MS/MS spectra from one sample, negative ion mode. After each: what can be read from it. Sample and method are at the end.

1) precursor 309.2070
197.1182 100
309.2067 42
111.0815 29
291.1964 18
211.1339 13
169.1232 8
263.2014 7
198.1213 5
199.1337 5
Composition C18H29O4-; not identified further. Energy setting: 27.5.
Assigned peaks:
  111.0815: C7H11O-
  169.1232: C10H17O2-
  197.1182: C11H17O3-
  211.1339: C12H19O3-
  309.2067: C18H29O4- (precursor)

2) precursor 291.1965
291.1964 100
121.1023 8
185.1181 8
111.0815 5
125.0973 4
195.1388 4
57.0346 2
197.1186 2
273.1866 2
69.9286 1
Composition C18H27O3-; not identified further. Class: Fatty Acyls. Energy setting: 27.5.
Assigned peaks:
  57.0346: C3H5O-
  111.0815: C7H11O-
  121.1023: C9H13-
  125.0973: C8H13O-
  185.1181: C10H17O3-
  195.1388: C12H19O2-
  197.1186: C11H17O3-
  273.1866: C18H25O2-
  291.1964: C18H27O3- (precursor)

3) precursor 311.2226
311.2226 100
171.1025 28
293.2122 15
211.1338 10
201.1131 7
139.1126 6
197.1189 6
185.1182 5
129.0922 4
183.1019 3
Composition C18H31O4-; not identified further. Energy setting: 27.5.
Assigned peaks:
  129.0922: C7H13O2-
  139.1126: C9H15O-
  171.1025: C9H15O3-
  185.1182: C10H17O3-
  197.1189: C11H17O3-
  201.1131: C10H17O4-
  211.1338: C12H19O3-
  311.2226: C18H31O4- (precursor)

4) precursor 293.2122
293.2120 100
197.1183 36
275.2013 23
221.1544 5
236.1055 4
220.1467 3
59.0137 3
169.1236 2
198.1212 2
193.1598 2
Composition C18H29O3-; not identified further. Class: Fatty Acyls. Energy setting: 27.5.
Assigned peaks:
  59.0137: C2H3O2-
  169.1236: C10H17O2-
  193.1598: C13H21O-
  197.1183: C11H17O3-
  293.2120: C18H29O3- (precursor)

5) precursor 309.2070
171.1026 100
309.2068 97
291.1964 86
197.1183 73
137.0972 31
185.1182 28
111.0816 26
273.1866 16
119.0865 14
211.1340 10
Composition C18H29O4-; not identified further. Energy setting: 27.5.
Assigned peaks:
  111.0816: C7H11O-
  119.0865: C9H11-
  137.0972: C9H13O-
  171.1026: C9H15O3-
  185.1182: C10H17O3-
  197.1183: C11H17O3-
  211.1340: C12H19O3-
  273.1866: C18H25O2-
  309.2068: C18H29O4- (precursor)

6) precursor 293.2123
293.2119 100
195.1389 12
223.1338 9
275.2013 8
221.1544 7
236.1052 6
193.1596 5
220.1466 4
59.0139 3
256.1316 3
Composition C18H29O3-; not identified further. Class: Fatty Acyls. Energy setting: 27.5.
Assigned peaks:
  59.0139: C2H3O2-
  193.1596: C13H21O-
  195.1389: C12H19O2-
  223.1338: C13H19O3-
  293.2119: C18H29O3- (precursor)

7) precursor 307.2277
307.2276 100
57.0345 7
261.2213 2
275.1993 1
Composition C19H31O3-; not identified further. Energy setting: 27.5.
Assigned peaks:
  57.0345: C3H5O-
  307.2276: C19H31O3- (precursor)

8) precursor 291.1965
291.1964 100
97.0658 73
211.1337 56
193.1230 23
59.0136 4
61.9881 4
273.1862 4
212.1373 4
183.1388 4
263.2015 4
Composition C18H27O3-; not identified further. Energy setting: 27.5.
Assigned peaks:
  59.0136: C2H3O2-
  97.0658: C6H9O-
  183.1388: C11H19O2-
  211.1337: C12H19O3-
  273.1862: C18H25O2-
  291.1964: C18H27O3- (precursor)

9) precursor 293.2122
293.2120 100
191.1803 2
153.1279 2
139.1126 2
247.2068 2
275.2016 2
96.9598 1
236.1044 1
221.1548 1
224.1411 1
Composition C18H29O3-; not identified further. Class: Fatty Acyls. Energy setting: 27.5.
Assigned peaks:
  139.1126: C9H15O-
  191.1803: C14H23-
  221.1548: C14H21O2-
  247.2068: C17H27O-
  293.2120: C18H29O3- (precursor)

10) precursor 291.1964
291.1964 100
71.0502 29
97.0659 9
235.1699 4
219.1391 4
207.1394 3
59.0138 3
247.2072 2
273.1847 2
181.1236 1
Composition C18H27O3-; not identified further. Class: Fatty Acyls. Energy setting: 27.5.
Assigned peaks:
  59.0138: C2H3O2-
  71.0502: C4H7O-
  97.0659: C6H9O-
  181.1236: C11H17O2-
  207.1394: C13H19O2-
  219.1391: C14H19O2-
  247.2072: C17H27O-
  291.1964: C18H27O3- (precursor)

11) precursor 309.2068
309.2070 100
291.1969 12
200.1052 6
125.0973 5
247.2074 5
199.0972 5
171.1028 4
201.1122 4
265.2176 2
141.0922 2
Composition C18H29O4-; not identified further. Energy setting: 27.5.
Assigned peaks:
  125.0973: C8H13O-
  141.0922: C8H13O2-
  171.1028: C9H15O3-
  247.2074: C17H27O-
  265.2176: C17H29O2-
  291.1969: C18H27O3-
  309.2070: C18H29O4- (precursor)

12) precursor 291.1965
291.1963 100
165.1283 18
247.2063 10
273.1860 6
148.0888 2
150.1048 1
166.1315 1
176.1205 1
Composition C18H27O3-; not identified further. Class: Fatty Acyls. Energy setting: 27.5.
Assigned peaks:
  165.1283: C11H17O-
  273.1860: C18H25O2-
  291.1963: C18H27O3- (precursor)

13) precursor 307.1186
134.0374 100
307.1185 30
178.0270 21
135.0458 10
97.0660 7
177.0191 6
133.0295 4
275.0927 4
Ion C16H19O6-, likely [M-H]- of C16H20O6; structure open. Class: Cinnamic acids and derivatives. Energy setting: 27.5.
Assigned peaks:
  97.0660: C6H9O-
  133.0295: C8H5O2-
  134.0374: C8H6O2-•
  135.0458: C8H7O2-
  177.0191: C9H5O4-
  178.0270: C9H6O4-•
  275.0927: C15H15O5-
  307.1185: C16H19O6- (precursor)

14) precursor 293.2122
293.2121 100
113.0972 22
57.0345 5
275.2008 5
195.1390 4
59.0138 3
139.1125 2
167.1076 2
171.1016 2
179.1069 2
Composition C18H29O3-; not identified further. Class: Fatty Acyls. Energy setting: 27.5.
Assigned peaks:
  57.0345: C3H5O-
  59.0138: C2H3O2-
  113.0972: C7H13O-
  139.1125: C9H15O-
  167.1076: C10H15O2-
  195.1390: C12H19O2-
  293.2121: C18H29O3- (precursor)

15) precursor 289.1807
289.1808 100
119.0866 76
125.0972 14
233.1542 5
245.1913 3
Composition C18H25O3-; not identified further. Class: Fatty Acyls. Energy setting: 27.5.
Assigned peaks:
  119.0866: C9H11-
  125.0972: C8H13O-
  245.1913: C17H25O-
  289.1808: C18H25O3- (precursor)

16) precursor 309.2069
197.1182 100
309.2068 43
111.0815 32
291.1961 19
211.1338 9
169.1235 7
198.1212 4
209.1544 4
Composition C18H29O4-; not identified further. Energy setting: 27.5.
Assigned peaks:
  111.0815: C7H11O-
  169.1235: C10H17O2-
  197.1182: C11H17O3-
  211.1338: C12H19O3-
  309.2068: C18H29O4- (precursor)

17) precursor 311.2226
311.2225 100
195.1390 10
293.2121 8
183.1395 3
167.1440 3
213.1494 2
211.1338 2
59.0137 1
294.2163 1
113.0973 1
Composition C18H31O4-; not identified further. Class: Fatty Acyls. Energy setting: 27.5.
Assigned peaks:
  59.0137: C2H3O2-
  113.0973: C7H13O-
  167.1440: C11H19O-
  183.1395: C11H19O2-
  195.1390: C12H19O2-
  211.1338: C12H19O3-
  213.1494: C12H21O3-
  311.2225: C18H31O4- (precursor)

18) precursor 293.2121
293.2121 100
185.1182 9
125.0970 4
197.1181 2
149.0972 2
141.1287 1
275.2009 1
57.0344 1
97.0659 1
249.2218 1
Composition C18H29O3-; not identified further. Class: Fatty Acyls. Energy setting: 27.5.
Assigned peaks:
  57.0344: C3H5O-
  97.0659: C6H9O-
  125.0970: C8H13O-
  141.1287: C9H17O-
  149.0972: C10H13O-
  185.1182: C10H17O3-
  197.1181: C11H17O3-
  293.2121: C18H29O3- (precursor)

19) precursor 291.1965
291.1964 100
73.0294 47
Composition C18H27O3-; not identified further. Energy setting: 27.5.
Assigned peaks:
  73.0294: C3H5O2-
  291.1964: C18H27O3- (precursor)

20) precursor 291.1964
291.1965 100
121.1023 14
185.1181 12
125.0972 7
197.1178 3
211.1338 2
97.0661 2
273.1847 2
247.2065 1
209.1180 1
Composition C18H27O3-; not identified further. Class: Fatty Acyls. Energy setting: 27.5.
Assigned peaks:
  97.0661: C6H9O-
  121.1023: C9H13-
  125.0972: C8H13O-
  185.1181: C10H17O3-
  211.1338: C12H19O3-
  291.1965: C18H27O3- (precursor)

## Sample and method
Organism listed for the study: Canna indica
Mass spectrometer: Q Exactive
Title: Reference metabolome of Canna indica, several tissues, redundant spectra removed
